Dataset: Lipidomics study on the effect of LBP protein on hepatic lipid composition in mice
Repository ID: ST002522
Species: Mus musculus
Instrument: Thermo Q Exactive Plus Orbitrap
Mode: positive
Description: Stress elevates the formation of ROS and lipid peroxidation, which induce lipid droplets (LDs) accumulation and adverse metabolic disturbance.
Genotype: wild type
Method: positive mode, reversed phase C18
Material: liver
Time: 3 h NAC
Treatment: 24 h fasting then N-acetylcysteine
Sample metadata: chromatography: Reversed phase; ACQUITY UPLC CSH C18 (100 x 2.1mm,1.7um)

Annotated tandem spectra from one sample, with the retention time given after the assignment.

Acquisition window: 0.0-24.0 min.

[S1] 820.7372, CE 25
102.1280 = 100
184.0733 = 8
85.1016 = 4 [C6H13+]
575.4998 = 4
547.4729 = 2
81.0701 = 1
95.0859 = 1
109.1015 = 1
198.0883 = 1
301.2425 = 1
Assignment: Ion formula C51H98NO6+; adduct and structure open. RT 14.4 min.

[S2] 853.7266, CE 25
853.7286 = 100 [C55H97O6+ (precursor)]
597.4871 = 45 [C39H65O4+]
523.4494 = 11
541.4609 = 11 [C36H61O3+]
313.2737 = 10 [C19H37O3+]
95.0858 = 9 [C7H11+]
81.0704 = 7 [C6H9+]
261.2203 = 7
109.1013 = 5 [C8H13+]
835.7177 = 5 [C55H95O5+ loss of H2O]
575.5014 = 5
83.0859 = 4 [C6H11+]
613.4822 = 4 [C39H65O5+]
615.4985 = 3 [C39H67O5+]
94.8559 = 3
573.4839 = 3
123.1169 = 3 [C9H15+]
121.1012 = 3 [C9H13+]
Assignment: Ion formula C55H97O6+; adduct and structure open. RT 14.1 min.

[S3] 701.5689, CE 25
701.5687 = 100 [C42H78NaO6+ (precursor)]
577.5170 = 6 [C35H70NaO4+]
423.3456 = 6 [C24H48NaO4+]
445.3268 = 6
397.3298 = 6 [C22H46NaO4+]
599.5031 = 5
419.3112 = 4
77.9498 = 3
301.2275 = 2
109.1011 = 1 [C8H13+]
95.0860 = 1 [C7H11+]
83.0859 = 1 [C6H11+]
417.3699 = 1 [C26H50NaO2+]
265.2558 = 1
85.1009 = 1 [C6H13+]
102.1277 = 1
507.1397 = 1
228.9481 = 1
Assignment: Best ion formula, uncertain: C42H78NaO6+. RT 14.0 min.

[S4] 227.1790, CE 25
227.1788 = 100 [C17H23+ (precursor)]
157.1009 = 35 [C12H13+ loss of C5H10]
171.1164 = 28 [C13H15+ loss of C4H8]
185.1321 = 10 [C14H17+ loss of C3H6]
145.1009 = 8 [C11H13+ loss of C6H10]
143.0854 = 4 [C11H11+ loss of C6H12]
159.1164 = 3 [C12H15+ loss of C5H8]
119.0854 = 2 [C9H11+]
212.1536 = 2
83.0860 = 2 [C6H11+]
133.1012 = 1 [C10H13+ loss of C7H10]
199.1474 = 1
95.0858 = 1
131.0856 = 1
147.1170 = 1
105.0698 = 1
81.0702 = 1
121.1012 = 1
Assignment: Ion formula C17H23+; adduct and structure open. RT 13.6 min.

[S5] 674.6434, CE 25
264.2678 = 100
262.2524 = 23 [C18H32N+]
282.2784 = 14 [C18H36NO+]
656.6333 = 14 [C44H82NO2+ loss of H2O]
252.2680 = 8 [C17H34N+]
290.2833 = 8
638.6207 = 7
292.2986 = 7
280.2630 = 4 [C18H34NO+]
88.1122 = 2
301.2290 = 2
626.6212 = 2
250.2510 = 2
308.2949 = 1
95.0855 = 1
310.3103 = 1
262.2840 = 1
Assignment: Head-group and chain ions give ceramide: Cer 18:1;O2/26:2, C44H83NO3, [M+H]+. RT 13.4 min.

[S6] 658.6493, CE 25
264.2679 = 100
282.2785 = 15 [C18H36NO+]
292.2991 = 14 [C20H38N+]
252.2679 = 10
313.2731 = 7
640.6387 = 5 [C44H82NO+ loss of H2O]
310.3094 = 2
628.6411 = 2
81.0704 = 2
95.0857 = 2
89.0601 = 2
133.0856 = 2
121.1011 = 1
337.2747 = 1
280.2989 = 1
301.2236 = 1
623.4995 = 1
102.1276 = 1
Assignment: Head-group and chain ions give ceramide: Cer 18:1;O2/26:1, C44H85NO3, [M+H-H2O]+. RT 14.3 min.

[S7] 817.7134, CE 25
184.0729 = 100 [C5H15NO4P+]
86.0968 = 4
185.0762 = 3
124.9997 = 2
186.0770 = 1
Assignment: Fragments are those of a sphingomyelin. Mass fits SM 42:0;O2, C47H97N2O6P, as [M+H]+. RT 13.5 min.

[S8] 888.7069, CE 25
569.4551 = 100 [C37H61O4+]
285.2437 = 71 [C17H33O3+]
95.0858 = 47 [C7H11+]
81.0704 = 45 [C6H9+]
543.4395 = 45 [C35H59O4+]
91.0546 = 40 [C7H7+]
201.1634 = 40 [C15H21+]
131.0854 = 36 [C10H11+]
93.0703 = 35 [C7H9+]
119.0855 = 34 [C9H11+]
133.1010 = 29 [C10H13+]
121.1012 = 28 [C9H13+]
109.1013 = 28 [C8H13+]
79.0547 = 27 [C6H7+]
105.0701 = 27 [C8H9+]
145.1009 = 26 [C11H13+]
117.0700 = 24 [C9H9+]
107.0857 = 23 [C8H11+]
Assignment: Lipid: TG 54:10 (C57H90O6, [M+NH4]+). RT 14.5 min.

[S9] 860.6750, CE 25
541.4241 = 100 [C35H57O4+]
311.2576 = 53 [C19H35O3+]
91.0546 = 50 [C7H7+]
133.1011 = 38 [C10H13+]
595.4718 = 37 [C39H63O4+]
81.0704 = 29 [C6H9+]
201.1635 = 27 [C15H21+]
121.1011 = 26 [C9H13+]
105.0701 = 26 [C8H9+]
95.0858 = 26 [C7H11+]
131.0853 = 24 [C10H11+]
93.0702 = 23 [C7H9+]
119.0855 = 21 [C9H11+]
135.1167 = 21 [C10H15+]
79.0547 = 19 [C6H7+]
145.1010 = 18 [C11H13+]
589.4217 = 18
107.0857 = 16 [C8H11+]
Assignment: Likely formula C55H86O6 ([M+NH4]+, ion C55H90NO6+). RT 13.4 min.

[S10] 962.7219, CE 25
643.4708 = 100 [C43H63O4+]
91.0545 = 90 [C7H7+]
131.0853 = 75 [C10H11+]
119.0855 = 72 [C9H11+]
201.1633 = 66 [C15H21+]
81.0703 = 61 [C6H9+]
93.0701 = 57 [C7H9+]
117.0699 = 57 [C9H9+]
105.0700 = 56 [C8H9+]
95.0858 = 55 [C7H11+]
79.0546 = 53 [C6H7+]
145.1008 = 51 [C11H13+]
159.1165 = 50 [C12H15+]
133.1009 = 50 [C10H13+]
102.1280 = 49
161.1321 = 45 [C12H17+]
121.1011 = 42 [C9H13+]
359.2570 = 41
Assignment: Ion formula C63H96NO6+; adduct and structure open. Class: Glycerolipids. RT 13.8 min.

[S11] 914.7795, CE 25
599.5024 = 100 [C39H67O4+]
879.7417 = 77 [C57H99O6+ loss of H2O + NH3]
597.4871 = 63 [C39H65O4+]
601.5175 = 62
261.2206 = 44 [C18H29O+]
81.0703 = 39 [C6H9+]
95.0858 = 38 [C7H11+]
109.1013 = 24 [C8H13+]
121.1011 = 22 [C9H13+]
135.1165 = 21 [C10H15+]
317.2464 = 19
149.1325 = 18 [C11H17+]
243.2107 = 17 [C18H27+]
337.2731 = 17 [C21H37O3+]
83.0859 = 15 [C6H11+]
93.0703 = 15 [C7H9+]
123.1166 = 15 [C9H15+]
339.2887 = 15 [C21H39O3+]
Assignment: Likely formula C57H100O7 ([M+NH4]+, ion C57H104NO7+). Class: Glycerolipids. RT 14.0 min.

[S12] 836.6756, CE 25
491.4085 = 100 [C31H55O4+]
95.0858 = 40 [C7H11+]
81.0703 = 40 [C6H9+]
539.4084 = 36 [C35H55O4+]
651.5341 = 32 [C43H71O4+]
647.5034 = 25 [C43H67O4+]
93.0702 = 23 [C7H9+]
184.0730 = 21
121.1012 = 20 [C9H13+]
109.1013 = 19 [C8H13+]
155.1429 = 18 [C10H19O+]
119.0856 = 17 [C9H11+]
91.0545 = 16 [C7H7+]
133.1009 = 16 [C10H13+]
597.4866 = 15 [C39H65O4+]
135.1167 = 15 [C10H15+]
79.0547 = 14 [C6H7+]
107.0857 = 13 [C8H11+]
Assignment: [M+NH4]+ of TG 50:8, C53H86O6 (rule-based lipid annotation). RT 13.9 min.

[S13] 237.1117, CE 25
237.1116 = 100 [C13H17O4+ (precursor)]
205.0856 = 46 [C12H13O3+ loss of CH4O]
173.0593 = 6 [C11H9O2+ loss of C2H8O2]
177.0907 = 6 [C11H13O2+ loss of C2H4O2]
195.1012 = 6 [C11H15O3+ loss of C2H2O]
222.0880 = 5
204.0782 = 3
187.0750 = 3 [C12H11O2+ loss of CH6O2]
121.0649 = 3 [C8H9O+]
149.0953 = 3
159.0795 = 2
190.0622 = 2
206.0928 = 2
145.0644 = 2
219.1007 = 2
131.0853 = 1
180.0775 = 1
181.0851 = 1
Assignment: Ion formula C13H17O4+; adduct and structure open. RT 14.5 min.

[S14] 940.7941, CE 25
597.4872 = 100 [C39H65O4+]
599.5032 = 79 [C39H67O4+]
102.1279 = 78
877.7303 = 54 [C57H97O6+ loss of C2H9NO]
261.2207 = 41 [C18H29O+]
95.0859 = 40 [C7H11+]
81.0701 = 39 [C6H9+]
88.1125 = 37
337.2736 = 26 [C21H37O3+]
121.1012 = 25 [C9H13+]
660.4660 = 24
135.1168 = 23 [C10H15+]
109.1014 = 22 [C8H13+]
107.0854 = 22 [C8H11+]
615.4930 = 22
149.1318 = 21
93.0700 = 19 [C7H9+]
133.1008 = 18 [C10H13+]
Assignment: Ion formula C59H106NO7+; adduct and structure open. RT 13.5 min.

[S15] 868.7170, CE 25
95.0855 = 100 [C7H11+]
197.0801 = 97
575.4994 = 90
81.0700 = 89 [C6H9+]
540.4053 = 81 [C27H59NO7P+]
301.2439 = 79
109.1008 = 74 [C8H13+]
107.0851 = 68 [C8H11+]
598.4857 = 64
646.4866 = 62
301.2053 = 61 [C19H27NO2+•]
184.0724 = 61
121.1007 = 57 [C9H13+]
618.4538 = 53
539.4042 = 52
93.0699 = 52 [C7H9+]
97.1013 = 51 [C7H13+]
102.1275 = 48 [C6H16N+]
Assignment: Level 4: C51H99NO7P+. RT 14.5 min.

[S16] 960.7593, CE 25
599.5021 = 100 [C39H67O4+]
81.0703 = 45 [C6H9+]
95.0857 = 39 [C7H11+]
663.4981 = 22 [C43H67O5+]
93.0702 = 19 [C7H9+]
109.1013 = 19 [C8H13+]
121.1012 = 19 [C9H13+]
102.1279 = 17
337.2726 = 17
133.1011 = 15 [C10H13+]
119.0855 = 15 [C9H11+]
91.0546 = 14 [C7H7+]
79.0546 = 14 [C6H7+]
107.0856 = 13 [C8H11+]
145.1010 = 13 [C11H13+]
615.4980 = 13 [C39H67O5+]
263.2360 = 13
123.1167 = 12 [C9H15+]
Assignment: Best ion formula, uncertain: C61H102NO7+. RT 13.8 min.

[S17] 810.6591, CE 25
465.3925 = 100
184.0728 = 80
623.5018 = 48 [C41H67O4+]
537.3921 = 27
135.1165 = 25 [C10H15+]
95.0857 = 16 [C7H11+]
81.0703 = 13 [C6H9+]
93.0701 = 12 [C7H9+]
313.2723 = 11
107.0855 = 11 [C8H11+]
109.1012 = 10 [C8H13+]
79.0546 = 9 [C6H7+]
83.0859 = 8 [C6H11+]
97.0650 = 8 [C6H9O+]
293.2248 = 8
311.2351 = 8
131.0853 = 8 [C10H11+]
91.0545 = 7 [C7H7+]
Assignment: [M+NH4]+ of TG 48:7, C51H84O6 (rule-based lipid annotation). RT 14.1 min.

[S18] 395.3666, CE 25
395.3661 = 100 [C29H47+ (precursor)]
95.0858 = 32 [C7H11+]
149.1323 = 28 [C11H17+]
109.1014 = 26 [C8H13+]
135.1165 = 20 [C10H15+]
121.1012 = 20 [C9H13+]
81.0704 = 18 [C6H9+]
203.1799 = 17 [C15H23+]
177.1631 = 17
123.1166 = 16 [C9H15+]
161.1320 = 14 [C12H17+]
147.1167 = 14 [C11H15+]
163.1473 = 12
217.1950 = 12 [C16H25+]
189.1635 = 11 [C14H21+]
137.1322 = 11 [C10H17+]
175.1475 = 11 [C13H19+]
107.0859 = 10 [C8H11+]
Assignment: Ion formula C29H47+; adduct and structure open. RT 14.5 min.

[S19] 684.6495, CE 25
666.6387 = 100 [C42H84NO4+ loss of H2O]
282.2784 = 52
264.2679 = 20
648.6280 = 19 [C42H82NO3+ loss of 2 H2O]
300.2891 = 19 [C18H38NO2+]
316.2840 = 11 [C18H38NO3+]
684.6517 = 9 [C42H86NO5+ (precursor)]
265.2520 = 7 [C18H33O+]
384.3821 = 6
252.2681 = 5 [C17H34N+]
339.2876 = 5
630.6201 = 4 [C42H80NO2+ loss of 3 H2O]
298.2731 = 4
359.0275 = 3
95.0857 = 2
318.3001 = 2
90.0552 = 2
81.0701 = 2
Assignment: Likely formula C42H85NO5 ([M+H]+, ion C42H86NO5+). RT 13.4 min.

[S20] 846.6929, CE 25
184.0729 = 100 [C5H15NO4P+]
846.6930 = 7 [C48H97NO8P+ (precursor)]
86.0968 = 4
124.9997 = 2
Assignment: Likely formula C48H96NO8P ([M+H]+, ion C48H97NO8P+). RT 13.9 min.

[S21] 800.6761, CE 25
503.4089 = 100 [C32H55O4+]
599.5032 = 93 [C39H67O4+]
571.4713 = 66 [C37H63O4+]
184.0730 = 61 [C9H12O4+•]
81.0703 = 39 [C6H9+]
95.0858 = 39 [C7H11+]
531.4400 = 36 [C34H59O4+]
109.1013 = 23 [C8H13+]
191.1065 = 22 [C12H15O2+]
83.0860 = 21 [C6H11+]
121.1012 = 20 [C9H13+]
573.4871 = 20 [C37H65O4+]
123.1169 = 19 [C9H15+]
601.5179 = 18 [C39H69O4+]
263.2344 = 17
135.1168 = 15 [C10H15+]
337.2721 = 15
529.4263 = 14 [C34H57O4+]
Assignment: Precursor ion composition C50H90NO6+; no structure assigned. RT 14.5 min.

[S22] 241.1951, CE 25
241.1944 = 100 [C18H25+ (precursor)]
171.1164 = 43 [C13H15+ loss of C5H10]
185.1321 = 33 [C14H17+ loss of C4H8]
199.1478 = 13 [C15H19+ loss of C3H6]
159.1166 = 11 [C12H15+ loss of C6H10]
157.1009 = 7 [C12H13+ loss of C6H12]
173.1321 = 4 [C13H17+ loss of C5H8]
119.0854 = 4 [C9H11+]
133.1009 = 3 [C10H13+]
83.0859 = 3 [C6H11+]
145.1010 = 3 [C11H13+ loss of C7H12]
226.1668 = 2
223.1688 = 2
143.0850 = 2
121.1010 = 2
147.1164 = 2
213.1633 = 1
109.1012 = 1
Assignment: Ion formula C18H25+; adduct and structure open. RT 13.6 min.

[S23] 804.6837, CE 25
184.0730 = 100 [C5H15NO4P+]
573.4867 = 8
804.6884 = 5 [C46H95NO7P+ (precursor)]
86.0968 = 4
124.9997 = 2
104.1072 = 1
Assignment: ether phosphatidylcholine; PC O-38:0; C46H94NO7P; [M+H]+. RT 13.6 min.

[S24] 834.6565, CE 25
184.0730 = 100
515.4084 = 72 [C33H55O4+]
285.2437 = 38 [C17H33O3+]
91.0545 = 33 [C7H7+]
569.4558 = 26 [C37H61O4+]
133.1010 = 24 [C10H13+]
131.0853 = 19 [C10H11+]
95.0858 = 18 [C7H11+]
105.0700 = 17 [C8H9+]
81.0703 = 16 [C6H9+]
201.1632 = 15
93.0702 = 13 [C7H9+]
79.0547 = 12 [C6H7+]
119.0857 = 12 [C9H11+]
589.4230 = 12
109.1013 = 11 [C8H13+]
121.1011 = 11 [C9H13+]
145.1008 = 10 [C11H13+]
Assignment: Level 3: TG 50:9 | C53H84O6 | [M+NH4]+. RT 13.3 min.

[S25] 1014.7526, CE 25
669.4866 = 100 [C45H65O4+]
91.0545 = 75 [C7H7+]
131.0853 = 68 [C10H11+]
695.5033 = 68 [C47H67O4+]
119.0855 = 60 [C9H11+]
93.0701 = 59 [C7H9+]
79.0547 = 52 [C6H7+]
385.2724 = 51
117.0699 = 49 [C9H9+]
105.0700 = 47 [C8H9+]
81.0703 = 47 [C6H9+]
145.1009 = 46 [C11H13+]
201.1634 = 42 [C15H21+]
95.0858 = 42 [C7H11+]
133.1010 = 41 [C10H13+]
159.1164 = 37 [C12H15+]
121.1011 = 32 [C9H13+]
107.0857 = 32 [C8H11+]
Assignment: Ion formula C67H100NO6+; adduct and structure open. Class: Glycerolipids. RT 14.4 min.

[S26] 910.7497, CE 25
613.4821 = 100 [C39H65O5+]
277.2156 = 78 [C18H29O2+]
599.5026 = 57 [C39H67O4+]
597.4879 = 33 [C39H65O4+]
81.0703 = 29 [C6H9+]
95.0859 = 28 [C7H11+]
121.1011 = 17 [C9H13+]
615.4960 = 17
109.1012 = 16 [C8H13+]
135.1166 = 16 [C10H15+]
93.0702 = 15 [C7H9+]
151.1116 = 15 [C10H15O+]
147.1166 = 15 [C11H15+]
107.0857 = 12 [C8H11+]
161.1324 = 12 [C12H17+]
133.1013 = 11 [C10H13+]
575.4998 = 11
79.0546 = 11 [C6H7+]
Assignment: Best ion formula, uncertain: C57H100NO7+. RT 13.6 min.

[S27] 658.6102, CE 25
658.6095 = 100 [C41H81NNaO3+ (precursor)]
313.2742 = 1 [C19H37O3+]
301.2230 = 1
Assignment: [M+Na]+ of Cer 41:1;O2, C41H81NO3. Another ion of the same compound would help confirm this. RT 13.9 min.

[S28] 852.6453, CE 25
711.6274 = 100 [C47H83O4+]
425.3976 = 51
669.6337 = 41 [C42H86O3P+]
793.6259 = 39
184.0731 = 12 [C5H15NO4P+]
95.0858 = 10 [C7H11+]
579.5318 = 9
81.0702 = 8 [C6H9+]
203.1791 = 7 [C15H23+]
86.0972 = 6 [C5H12N+]
109.1014 = 5 [C8H13+]
85.1016 = 5 [C6H13+]
146.9816 = 5
91.0545 = 5 [C7H7+]
119.0855 = 5 [C9H11+]
551.4997 = 5
83.0860 = 5 [C6H11+]
133.1011 = 4 [C10H13+]
Assignment: Ion formula C49H91NO8P+; adduct and structure open. Class: Glycerophospholipids. RT 13.4 min.
